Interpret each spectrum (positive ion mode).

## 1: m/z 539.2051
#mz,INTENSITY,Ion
70.0655,13,
72.0811,21,
81.0337,10,
84.0446,23,C4H6NO+
84.0809,19,
86.0966,11,
98.0601,10,
108.0446,11,C6H6NO+
109.0285,19,C6H5O2+
110.0713,9,
116.0707,8,
126.0550,100,C6H8NO2+
129.1023,21,
136.0755,9,
137.0458,18,
138.0550,86,C7H8NO2+
139.0583,6,
144.0657,13,C6H10NO3+
150.0551,26,C8H8NO2+
153.0408,6,
168.0656,60,C8H10NO3+
186.0761,28,C8H12NO4+
204.0867,51,C8H14NO5+
210.0761,27,C10H12NO4+
228.0865,9,
232.1180,6,
246.1337,7,
318.1183,9,
Best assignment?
Level 3: C21H34N2O14 | [M+H]+ | (NAG)(DAM)-None or isomer | C1(O)OC(COC(C)=O)C(OC2OC(CO)C(O)C(O)C2NC(C)=O)C(OC(C)C(=O)O)C1NC(C)=O. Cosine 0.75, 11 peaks. It comes off at 28 s.

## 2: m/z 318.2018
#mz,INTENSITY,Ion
70.0655,3,
72.0811,76,C4H10N+
73.0844,3,
84.0446,3,
84.0809,8,C5H10N+
86.0965,100,C5H12N+
87.0998,6,
129.1022,5,C6H13N2O+
130.0499,5,C5H8NO3+
143.1179,5,C7H15N2O+
147.0764,5,C5H11N2O3+
148.0605,4,
157.1337,21,C8H17N2O+
171.1493,28,C9H19N2O+
172.1528,3,
185.1291,6,C9H17N2O2+
185.1649,37,C10H21N2O+
186.1684,5,
199.1440,11,C10H19N2O2+
201.1232,4,
205.0821,3,
213.1598,11,C11H21N2O2+
219.1341,3,
What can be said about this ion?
C14H28N3O5+; most likely C14H27N3O5 as [M+H]+. No structure assigned. Class: Polypeptides. (p = 0.98). It comes off at 28 s.

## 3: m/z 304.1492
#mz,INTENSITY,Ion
69.0703,4,C5H9+
70.0655,10,C4H8N+
72.0811,19,C4H10N+
74.0603,5,C3H8NO+
75.0555,10,C2H7N2O+
84.0446,6,C4H6NO+
84.0809,19,C5H10N+
86.0966,97,C5H12N+
87.0998,5,
110.0713,40,C5H8N3+
116.0706,6,C5H10NO2+
118.0863,7,C5H12NO2+
120.0657,4,C4H10NO3+
120.0806,4,
129.1023,11,C6H13N2O+
130.0863,5,C6H12NO2+
133.0607,4,C4H9N2O3+
134.0448,4,C4H8NO4+
141.0658,6,C6H9N2O2+
143.1180,100,C7H15N2O+
144.1216,8,
156.0769,5,C6H10N3O2+
157.1337,25,C8H17N2O+
159.0765,6,C6H11N2O3+
171.1129,21,C8H15N2O2+
185.1285,8,C9H17N2O2+
187.0713,5,C7H11N2O4+
200.1396,11,C9H18N3O2+
What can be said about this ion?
C12H22N3O6+; most likely C12H21N3O6 as [M+H]+. No structure assigned. (p = 0.98). It comes off at 28 s.
Possible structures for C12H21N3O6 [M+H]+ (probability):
  Gly-Ile-Asp, CCC(C)C(NC(=O)CN)C(=O)NC(CC(=O)O)C(=O)O (10%)
  Gly-Leu-Asp, CC(C)CC(NC(=O)CN)C(=O)NC(CC(=O)O)C(=O)O (6%)
  not listed (84%)

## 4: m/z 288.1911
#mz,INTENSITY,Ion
70.0655,4,
72.0811,100,C4H10N+
73.0844,5,
84.0809,4,C5H10N+
86.0965,12,C5H12N+
171.1493,60,C9H19N2O+
172.1529,6,
185.1649,4,C10H21N2O+
189.1234,10,C8H17N2O3+ (C5H9NO lost)
199.1441,24,C10H19N2O2+ (C3H7NO2 lost)
Which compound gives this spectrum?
C13H26N3O4+; most likely C13H25N3O4 as [M+H]+. No structure assigned. Class: Polypeptides. (p = 0.99). It comes off at 29 s.
Possible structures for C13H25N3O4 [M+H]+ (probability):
  Val-Val-Ala, CC(NC(=O)C(NC(=O)C(N)C(C)C)C(C)C)C(=O)O (27%)
  Val-Ala-Val, CC(NC(=O)C(N)C(C)C)C(=O)NC(C(=O)O)C(C)C (7%)
  not listed (66%)

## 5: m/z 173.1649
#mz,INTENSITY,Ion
71.0494,7,C4H7O+
84.0809,3,
86.0965,100,C5H12N+ (C4H9NO lost)
87.0998,6,
100.0757,10,C5H10NO+ (C4H11N lost)
103.1230,8,C5H15N2+ (C4H6O lost)
156.1384,43,C9H18NO+ (NH3 lost)
157.1419,5,
173.1649,50,precursor
What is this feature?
C9H21N2O+; most likely C9H20N2O as [M+H]+. No structure assigned. Class: Carboximidic acids and derivatives. (p = 0.99). It comes off at 29 s.
Possible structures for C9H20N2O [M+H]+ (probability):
  N-(5-aminopentyl)butanamide, CCCC(=O)NCCCCCN (in silico) (11%)
  N-(5-aminopentyl)-2-methylpropanamide, CC(C)C(=O)NCCCCCN (5%)
  not listed (84%)

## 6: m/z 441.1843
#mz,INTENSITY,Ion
60.0449,4,C2H6NO+
70.0655,15,C4H8N+
72.0811,8,C4H10N+
74.0604,4,
81.0338,4,
84.0445,8,C4H6NO+
84.0810,13,C5H10N+
86.0966,7,C5H12N+
97.0285,5,C5H5O2+
98.0601,7,C5H8NO+
110.0713,9,
116.0705,8,C5H10NO2+
120.0808,83,C8H10N+
121.0841,7,
126.0550,17,C6H8NO2+
129.1022,11,C6H13N2O+
136.0757,7,C8H10NO+
138.0550,100,C7H8NO2+
139.0585,7,
144.0656,20,C6H10NO3+
166.0864,74,C9H12NO2+
167.0905,6,
168.0656,38,C8H10NO3+
182.0807,4,C9H12NO3+
186.0761,41,C8H12NO4+
213.1232,5,C10H17N2O3+
276.1076,41,C11H18NO7+
277.1103,5,
What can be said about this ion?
C20H29N2O9+; most likely C20H28N2O9 as [M+H]+. No structure assigned. (p = 0.96). It comes off at 31 s.

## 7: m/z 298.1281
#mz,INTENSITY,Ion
84.0809,4,
85.0286,4,C4H5O2+
87.0316,7,
91.0543,16,C7H7+
108.0444,6,
115.0391,5,
120.0808,45,C8H10N+
121.0842,4,
130.0652,12,C9H8N+
131.0489,5,C9H7O+
131.0578,20,
132.0808,26,C9H10N+
144.0808,12,C10H10N+
152.0569,8,
156.0809,14,C11H10N+
166.0863,10,C9H12NO2+
174.0916,4,C11H12NO+
178.0863,8,C10H12NO2+
198.0914,14,C13H12NO+
216.1022,18,C13H14NO2+ (CH6O4 lost)
234.1126,100,C13H16NO3+ (CH2O2 + H2O lost)
235.1160,16,
244.0968,8,C14H14NO3+ (3 H2O lost)
252.1229,13,C13H18NO4+ (CH2O2 lost)
262.1072,86,C14H16NO4+ (2 H2O lost)
263.1105,16,
280.1176,97,C14H18NO5+ (H2O lost)
281.1209,17,
Identity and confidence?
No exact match. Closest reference: a known compound, O=CC(NC(Cc1ccccc1)C(=O)O)C(O)C(O)C(O)CO ([M+H]+ 328.1391), shifted by -30.0106 (-CH2O). Likely C14H19NO6, observed as [M+H]+. Treat the relationship as a lead only. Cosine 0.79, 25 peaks. It comes off at 32 s.

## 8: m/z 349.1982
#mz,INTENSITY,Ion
70.0655,6,C4H8N+
72.0811,29,C4H10N+
84.0809,10,C5H10N+
86.0966,39,C5H12N+
87.0554,4,
96.0444,4,C5H6NO+
102.0550,4,
116.0706,4,C5H10NO2+
118.0863,5,C5H12NO2+
148.0605,7,C5H10NO4+
150.0914,60,C9H12NO+
151.0950,5,
152.1071,15,C9H14NO+
168.1020,12,C9H14NO2+
173.1286,29,C8H17N2O2+
186.1125,35,C9H16NO3+
187.1165,5,
187.1436,4,C9H19N2O2+
196.0969,7,
201.1233,12,C9H17N2O3+
217.1549,5,C10H21N2O3+
227.1391,5,C11H19N2O3+
249.1597,12,C14H21N2O2+
267.1705,5,C14H23N2O3+ (CH6O4 lost)
295.1647,100,C15H23N2O4+ (3 H2O lost)
296.1679,19,
313.1753,10,C15H25N2O5+ (2 H2O lost)
331.1862,8,C15H27N2O6+ (H2O lost)
Annotation?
C15H29N2O7+; most likely C15H28N2O7 as [M+H]+. No structure assigned. Class: Carboxylic acids and derivatives. (p = 0.94). It comes off at 32 s.

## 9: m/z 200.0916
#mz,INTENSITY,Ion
69.0703,9,C5H9+
70.0655,21,C4H8N+
72.0811,28,C4H10N+
84.0809,20,C5H10N+
86.0966,100,C5H12N+
100.0757,8,C5H10NO+
108.0807,6,C7H10N+ (C2H4O4 lost)
110.0600,5,C6H8NO+ (C3H6O3 lost)
110.0713,5,
116.0706,7,C5H10NO2+ (C4H4O2 lost)
120.0808,15,C8H10N+ (CH4O4 lost)
122.0600,34,C7H8NO+ (C2H6O3 lost)
128.0706,6,C6H10NO2+ (C3H4O2 lost)
128.1070,13,C7H14NO+ (C2O3 lost)
129.1023,15,
130.0864,8,C6H12NO2+ (C3H2O2 lost)
136.0757,38,C8H10NO+ (CH2O2 + H2O lost)
140.0706,76,C7H10NO2+ (C2H4O2 lost)
154.0863,52,C8H12NO2+ (CH2O2 lost)
156.0771,7,
159.0224,7,
164.0706,14,C9H10NO2+ (2 H2O lost)
173.1286,10,
175.1190,22,
182.0465,6,
182.0812,80,C9H12NO3+ (H2O lost)
183.0847,10,
200.0916,82,precursor
Identity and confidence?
C9H14NO4+; most likely C9H13NO4 as [M+H]+. No structure assigned. (p = 0.72). It comes off at 32 s.

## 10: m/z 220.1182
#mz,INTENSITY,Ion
60.0448,21,
69.0702,4,C5H9+
72.0447,9,C3H6NO+
85.0649,7,C5H9O+
86.0965,16,C5H12N+
90.0550,100,C3H8NO2+
91.0583,3,
95.0491,4,C6H7O+
98.0237,9,C4H4NO2+
103.0753,8,C5H11O2+ (piece *C(O)C(C)(C)CO)
116.0342,16,C4H6NO3+ (piece *C(=O)NCCC(=O)O)
124.0757,11,C7H10NO+ (C2H8O4 lost)
132.1019,17,
142.0863,7,C7H12NO2+ (C2H6O3 lost)
173.1285,12,
184.0968,22,C9H14NO3+ (2 H2O lost)
202.1073,29,C9H16NO4+ (H2O lost)
203.1107,4,
220.1181,30,precursor
What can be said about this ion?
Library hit: pantothenic acid; C9H17NO5; [M+H]+; CC(C)(CO)C(O)C(=O)NCCC(=O)O. Compound class: Organic oxygen compounds / Organooxygen compounds. It comes off at 32 s.

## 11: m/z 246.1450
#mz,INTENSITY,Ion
69.0702,24,C5H9+
70.0654,9,C4H8N+
72.0811,10,C4H10N+
84.0445,8,C4H6NO+
84.0809,15,C5H10N+
86.0965,79,C5H12N+
87.0554,60,C3H7N2O+
88.0394,9,C3H6NO2+
98.0237,13,C4H4NO2+
110.0237,24,C5H4NO2+
113.1074,8,C6H13N2+
124.0393,9,C6H6NO2+
129.1022,11,C6H13N2O+
132.1019,32,C6H14NO2+
141.1022,70,C7H13N2O+
143.1179,24,C7H15N2O+
155.1179,11,C8H15N2O+ (C2H5NO3 lost)
166.0864,100,C9H12NO2+ (CH8N2O2 lost)
167.0899,10,
169.0972,8,C8H13N2O2+ (C2H7NO2 lost)
183.1128,22,C9H15N2O2+ (CH5NO2 lost)
187.1077,61,C8H15N2O3+ (C2H5NO lost)
200.1414,22,
201.1234,15,C9H17N2O3+ (CH3NO lost)
211.1075,8,C10H15N2O3+ (H2O + NH3 lost)
212.0918,88,
213.0953,11,
229.1184,41,C10H17N2O4+ (NH3 lost)
Best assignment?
C10H20N3O4+; most likely C10H19N3O4 as [M+H]+. No structure assigned. Class: Carboxylic acids and derivatives. (p = 0.97). It comes off at 34 s.
Possible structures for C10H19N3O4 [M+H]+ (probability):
  Asparaginyl-Isoleucine, CCC(C)C(NC(=O)C(N)CC(N)=O)C(=O)O (18%)
  Asn-Leu, CC(C)CC(NC(=O)C(N)CC(N)=O)C(=O)O (4%)
  not listed (78%)

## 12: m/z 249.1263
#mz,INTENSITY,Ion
55.0548,6,C4H7+
70.0655,4,C4H8N+
72.0811,100,C4H10N+ valine immonium
73.0844,4,
84.0809,8,C5H10N+
86.0966,9,C5H12N+
104.0529,7,C4H10NS+
129.1022,3,
133.0318,5,C5H9O2S+ (piece *C(CCSC)C(=O)O)
150.0584,24,C5H12NO2S+ (piece *NC(CCSC)C(=O)O)
232.1178,4,
249.1249,10,precursor
What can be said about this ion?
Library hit: CSCCC(NC(=O)C(N)C(C)C)C(=O)O; C10H20N2O3S; [M+H]+. Compound class: Organic acids and derivatives / Carboxylic acids and derivatives. It comes off at 34 s.

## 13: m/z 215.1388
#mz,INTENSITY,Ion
55.0548,4,C4H7+
70.0655,13,C4H8N+ pyrrolinium (proline/pyrrolidine immonium)
72.0811,54,C4H10N+ valine immonium
84.0809,8,C5H10N+
86.0966,12,C5H12N+
116.0706,100,C5H10NO2+ (piece *N1CCCC1C(=O)O)
117.0740,6,
125.0710,5,C6H9N2O+ (C4H10O2 lost)
127.0866,6,C6H11N2O+ (C4H8O2 lost)
129.1022,5,C6H13N2O+ (C4H6O2 lost)
144.1019,6,
169.0491,4,
169.0610,14,
196.0966,4,
197.0914,6,
215.1393,12,precursor
Best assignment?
Putatively Valylproline (C10H18N2O3, [M+H]+): O=C(O)C1CCCN1C(=O)C(N)C(C)C. (Carboxylic acids and derivatives). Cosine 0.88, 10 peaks. It comes off at 35 s.

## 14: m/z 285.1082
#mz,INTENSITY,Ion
70.0654,33,C4H8N+
72.0811,29,C4H10N+
84.0809,21,C5H10N+
86.0965,12,C5H12N+
116.0706,100,C5H10NO2+
129.1021,5,C6H13N2O+
130.0863,6,C6H12NO2+
136.0757,11,C8H10NO+
143.1179,41,
152.0704,4,C8H10NO2+
156.0809,5,C11H10N+
161.0712,4,
171.1129,11,C8H15N2O2+
180.0656,27,C9H10NO3+
182.0812,21,C9H12NO3+
207.0764,13,C10H11N2O3+ (C2H6O3 lost)
208.0606,56,C10H10NO4+ (C2H7NO2 lost)
209.0639,7,
222.0763,19,C11H12NO4+ (CH5NO2 lost)
225.0871,23,C10H13N2O4+ (C2H4O2 lost)
232.0606,20,C12H10NO4+ (2 H2O + NH3 lost)
249.0868,5,C12H13N2O4+ (2 H2O lost)
250.0707,41,C12H12NO5+ (H2O + NH3 lost)
251.0742,7,
What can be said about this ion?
Composition C12H17N2O6+; not identified further. (p = 0.99). It comes off at 36 s.

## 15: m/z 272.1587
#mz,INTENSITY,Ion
70.0655,30,C4H8N+
72.0811,26,C4H10N+
84.0446,5,C4H6NO+
84.0809,18,C5H10N+
86.0603,3,
86.0966,27,C5H12N+
98.0602,4,
115.0866,3,
116.0707,100,C5H10NO2+
117.0742,5,
127.0391,6,C6H7O3+
128.1071,7,C7H14NO+
129.1023,50,C6H13N2O+
130.0864,16,C6H12NO2+
130.1059,3,
153.0660,12,C7H9N2O2+
157.0973,8,C7H13N2O2+
171.0765,22,C7H11N2O3+
227.1030,8,C10H15N2O4+ (C2H7N lost)
272.1614,5,precursor
Identity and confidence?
C12H22N3O4+; most likely C12H21N3O4 as [M+H]+. No structure assigned. (p = 0.98). It comes off at 37 s.
Possible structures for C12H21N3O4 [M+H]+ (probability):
  Gly-Val-Pro, CC(C)C(NC(=O)CN)C(=O)N1CCCC1C(=O)O (13%)
  CCC(C)C(NC(N)=O)C(=O)N1CCCC1C(=O)O (in silico) (4%)
  not listed (83%)

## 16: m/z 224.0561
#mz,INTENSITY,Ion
72.0811,4,
80.0497,9,C5H6N+
84.0809,7,
86.0965,4,
108.0444,100,C6H6NO+
109.0478,7,
120.0808,78,
121.0841,8,
123.0440,5,C7H7O2+
129.1022,4,
136.0394,4,
160.0393,10,C9H6NO2+ (CH2O2 + H2O lost)
165.0546,5,C9H9O3+ (CHNO2 lost)
178.0499,36,C9H8NO3+ (CH2O2 lost)
179.0538,3,
179.1178,4,
180.0655,4,C9H10NO3+ (CO2 lost)
206.0448,19,C10H8NO4+ (H2O lost)
Identity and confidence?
C10H10NO5+; most likely C10H9NO5 as [M+H]+. No structure assigned. (p = 0.73). It comes off at 38 s.
Possible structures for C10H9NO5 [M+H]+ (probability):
  O=Cc1ccc2n1C(CC(=O)O)C(=O)OC2 (in silico) (9%)
  O=C1C=CC(=NC(CC(=O)O)C(=O)O)C=C1 (in silico) (4%)
  not listed (87%)

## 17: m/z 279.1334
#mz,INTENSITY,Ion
70.0654,18,C4H8N+ pyrrolinium (proline/pyrrolidine immonium)
72.0810,4,C4H10N+
84.0809,5,C5H10N+
86.0966,7,C5H12N+
91.0542,5,C7H7+ benzyl/tropylium
114.0550,4,C5H8NO2+ (piece *N1CCCC1C(=O)O)
116.0706,100,C5H10NO2+ (piece *N1CCCC1C(=O)O)
117.0741,5,
119.0492,5,C8H7O+
120.0808,6,C8H10N+ phenylalanine immonium
136.0757,90,C8H10NO+ tyrosine immonium
137.0792,7,
147.0441,4,C9H7O2+
234.1125,9,C13H16NO3+ (CH3NO lost)
262.1070,7,C14H16NO4+ (NH3 lost)
279.1334,16,precursor
Annotation?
tyrosyl-proline, C14H18N2O4, [M+H]+, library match (level 2). SMILES NC(Cc1ccc(O)cc1)C(=O)N1CCCC1C(=O)O. It comes off at 39 s.

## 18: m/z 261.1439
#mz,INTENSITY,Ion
70.0654,4,
83.0605,9,C4H7N2+
84.0445,69,C4H6NO+
84.0809,8,C5H10N+
85.0478,4,
86.0965,100,C5H12N+
87.0997,6,
101.0710,5,C4H9N2O+
102.0550,17,C4H8NO2+
120.0807,4,C8H10N+
129.0658,12,C5H9N2O2+
129.1021,5,C6H13N2O+
132.1019,91,C6H14NO2+
133.1054,7,
141.0658,8,C6H9N2O2+
143.1178,7,C7H15N2O+
197.1284,93,C10H17N2O2+ (CH2O2 + H2O lost)
198.1317,13,
225.1235,8,C11H17N2O3+ (2 H2O lost)
242.1499,17,
243.1336,62,C11H19N2O4+ (H2O lost)
244.1370,10,
Annotation?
Composition C11H21N2O5+; not identified further. Class: Carboxylic acids and derivatives. (p = 1.00). It comes off at 39 s.

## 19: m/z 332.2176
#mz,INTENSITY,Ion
70.0654,3,
72.0810,40,C4H10N+
84.0809,21,C5H10N+
86.0965,100,C5H12N+
87.0998,5,
120.0655,3,
129.1022,9,C6H13N2O+
185.1648,63,C10H21N2O+
186.1684,7,
201.0869,4,C8H13N2O4+
213.1598,22,C11H21N2O2+
215.1391,9,C10H19N2O3+
243.1336,5,C11H19N2O4+ (C4H11NO lost)
What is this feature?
C15H30N3O5+; most likely C15H29N3O5 as [M+H]+. No structure assigned. (p = 0.99). It comes off at 39 s.
Possible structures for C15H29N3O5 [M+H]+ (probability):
  Leu-Val-Thr, CC(C)CC(N)C(=O)NC(C(=O)NC(C(=O)O)C(C)O)C(C)C (9%)
  Ile-Val-Thr, CCC(C)C(N)C(=O)NC(C(=O)NC(C(=O)O)C(C)O)C(C)C (3%)
  not listed (88%)

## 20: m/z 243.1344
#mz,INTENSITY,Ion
70.0655,12,C4H8N+
72.0811,16,C4H10N+
84.0446,56,C4H6NO+
84.0810,20,C5H10N+
86.0966,100,C5H12N+
87.0998,5,
98.0965,16,C6H12N+
108.0445,5,C6H6NO+
114.0663,3,
116.0706,6,C5H10NO2+
129.0659,7,C5H9N2O2+
129.1023,30,C6H13N2O+
132.1020,55,C6H14NO2+
141.0659,6,C6H9N2O2+
141.1021,4,
165.0912,7,C10H13O2+ (CH6N2O2 lost)
180.0656,5,C9H10NO3+ (C2H9NO lost)
197.1285,45,C10H17N2O2+ (CH2O2 lost)
197.1653,3,
198.1320,5,
225.1599,14,
243.1339,13,precursor
What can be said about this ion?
Composition C11H19N2O4+; not identified further. Class: Carboxylic acids and derivatives. (p = 1.00) May be an in-source fragment of scan 18. It comes off at 40 s.

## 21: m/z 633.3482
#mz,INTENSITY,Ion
70.0654,8,C4H8N+
72.0811,100,C4H10N+
84.0446,19,C4H6NO+
84.0809,7,C5H10N+
86.0965,19,C5H12N+
87.0553,3,
101.0712,7,C4H9N2O+
116.0706,7,C5H10NO2+
126.0550,78,C6H8NO2+
129.1022,7,C6H13N2O+
133.0608,70,C4H9N2O3+
138.0546,10,C7H8NO2+
168.0658,10,C8H10NO3+
171.1494,73,C9H19N2O+
185.1647,7,C10H21N2O+
186.0764,6,
199.1442,88,C10H19N2O2+
200.1475,10,
204.0870,29,
213.1592,6,C11H21N2O2+
215.1028,19,
232.1293,74,C9H18N3O4+
253.1908,6,C14H25N2O2+
298.2124,17,C15H28N3O3+
315.1660,7,
430.2683,13,
431.2690,6,
435.2101,14,
Annotation?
C27H49N6O11+; most likely C27H48N6O11 as [M+H]+. No structure assigned. Class: Saccharolipids. (p = 0.98). It comes off at 42 s.
Possible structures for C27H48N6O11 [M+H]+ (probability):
  CC(=O)NC1C(NC(=O)CC(NC(=O)C(NC(=O)C(NC(=O)C(N)C(C)C)C(C)C)C(C)C)C(=O)O)OC(CO)C(O)C1O (in silico) (19%)
  not listed (81%)

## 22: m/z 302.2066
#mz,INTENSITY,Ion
70.0655,6,C4H8N+
72.0811,49,C4H10N+
84.0810,8,C5H10N+
86.0602,4,
86.0966,100,C5H12N+
87.0998,6,
102.0913,5,C5H12NO+
116.0707,9,C5H10NO2+
129.1023,4,
132.0656,27,C5H10NO3+
143.1180,11,C7H15N2O+
159.1128,4,C7H15N2O2+
185.1649,65,C10H21N2O+
186.1684,8,
189.1234,4,C8H17N2O3+
203.1392,7,C9H19N2O3+ (C5H9NO lost)
213.1599,20,C11H21N2O2+ (C3H7NO2 lost)
Which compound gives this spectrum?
C14H28N3O4+; most likely C14H27N3O4 as [M+H]+. No structure assigned. (p = 0.71). It comes off at 42 s.

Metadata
Organism: Mus musculus
Mass spectrometer: Q Exactive
Study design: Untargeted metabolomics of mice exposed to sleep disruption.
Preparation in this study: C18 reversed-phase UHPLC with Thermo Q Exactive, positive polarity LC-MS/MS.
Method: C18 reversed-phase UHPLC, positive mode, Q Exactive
Treatment: sleep disruption (group not specified)
Strain: C57BL/6N
Dataset: ONR MouseStudy
Tags: Sleep disruption
